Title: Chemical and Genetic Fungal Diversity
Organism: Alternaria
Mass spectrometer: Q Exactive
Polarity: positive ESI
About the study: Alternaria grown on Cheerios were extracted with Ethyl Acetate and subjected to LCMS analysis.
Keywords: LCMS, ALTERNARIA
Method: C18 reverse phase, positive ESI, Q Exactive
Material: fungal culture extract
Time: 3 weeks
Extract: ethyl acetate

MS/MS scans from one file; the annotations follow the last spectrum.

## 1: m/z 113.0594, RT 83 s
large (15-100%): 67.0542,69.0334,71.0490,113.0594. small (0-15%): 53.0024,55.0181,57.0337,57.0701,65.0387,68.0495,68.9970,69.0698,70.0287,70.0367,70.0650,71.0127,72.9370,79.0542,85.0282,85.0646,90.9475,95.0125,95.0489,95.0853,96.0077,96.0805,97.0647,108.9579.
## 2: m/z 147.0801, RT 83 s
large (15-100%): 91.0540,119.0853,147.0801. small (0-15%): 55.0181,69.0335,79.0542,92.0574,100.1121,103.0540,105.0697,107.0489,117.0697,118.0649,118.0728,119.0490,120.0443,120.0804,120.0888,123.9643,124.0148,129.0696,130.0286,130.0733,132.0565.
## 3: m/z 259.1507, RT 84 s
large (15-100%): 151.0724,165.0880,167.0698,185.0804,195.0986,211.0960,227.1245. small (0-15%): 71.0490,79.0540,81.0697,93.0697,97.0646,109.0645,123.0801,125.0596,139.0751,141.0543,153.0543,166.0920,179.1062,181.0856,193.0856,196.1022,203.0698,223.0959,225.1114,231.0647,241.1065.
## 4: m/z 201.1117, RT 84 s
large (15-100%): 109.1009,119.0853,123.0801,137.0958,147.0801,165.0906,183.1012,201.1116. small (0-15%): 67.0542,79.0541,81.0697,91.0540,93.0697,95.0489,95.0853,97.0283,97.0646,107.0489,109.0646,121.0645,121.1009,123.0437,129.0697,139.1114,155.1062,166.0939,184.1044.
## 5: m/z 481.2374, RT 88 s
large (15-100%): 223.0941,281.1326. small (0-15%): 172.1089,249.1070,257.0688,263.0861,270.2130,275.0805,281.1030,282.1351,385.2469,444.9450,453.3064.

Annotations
1 (113.0594): The ion is C6H9O2+.
Assigned peaks: 57.0337 C3H5O+ (C3H4O lost); 67.0542 C5H7+ (CH2O2 lost); 69.0334 C4H5O+ (C2H4O lost); 69.0698 C5H9+ (CO2 lost); 71.0490 C4H7O+ (C2H2O lost); 85.0646 C5H9O+ (CO lost); 95.0489 C6H7O+ (H2O lost); 113.0594 precursor
Structure candidates for C6H10O3 [M+H-H2O]+, most likely first: (Hydroxyethyl)methacrylate, C=C(C)C(=O)OCCO, p=14%; something else, p=86%
2 (147.0801): The ion is C10H11O+.
Assigned peaks: 55.0181 C3H3O+ (C7H8 lost); 79.0542 C6H7+ (C4H4O lost); 91.0540 C7H7+ (C3H4O lost); 103.0540 C8H7+ (C2H4O lost); 105.0697 C8H9+ (C2H2O lost); 107.0489 C7H7O+ (C3H4 lost); 117.0697 C9H9+ (CH2O lost); 119.0490 C8H7O+ (C2H4 lost); 119.0853 C9H11+ (CO lost); 129.0696 C10H9+ (H2O lost); 147.0801 precursor
3 (259.1507): C9H19N6O3+; most likely C9H18N6O3 as [M+H]+. No structure assigned.
Assigned peaks: 71.0490 C4H7O+; 165.0880 C6H9N6+ (C3H10O3 lost); 195.0986 C7H11N6O+ (C2H8O2 lost); 227.1245 C8H15N6O2+ (CH4O lost)
Structure candidates for C9H18N6O3 [M+H]+, most likely first: COCNc1nc(NCOC)nc(NCOC)n1, p=45%; COCNc1nc(N)nc(N(COC)COC)n1, p=24%; something else, p=31%
4 (201.1117): The ion is C10H17O4+. (p = 1.00).
Assigned peaks: 67.0542 C5H7+; 79.0541 C6H7+; 81.0697 C6H9+; 91.0540 C7H7+; 93.0697 C7H9+; 95.0853 C7H11+; 109.1009 C8H13+ (C2H4O4 lost); 119.0853 C9H11+ (CH6O4 lost); 123.0437 C7H7O2+ (C3H10O2 lost); 123.0801 C8H11O+ (C2H6O3 lost); 137.0958 C9H13O+ (CH2O2 + H2O lost); 147.0801 C10H11O+ (3 H2O lost); 155.1062 C9H15O2+ (CH2O2 lost); 165.0906 C10H13O2+ (2 H2O lost); 183.1012 C10H15O3+ (H2O lost); 201.1116 precursor
5 (481.2374): Unknown.
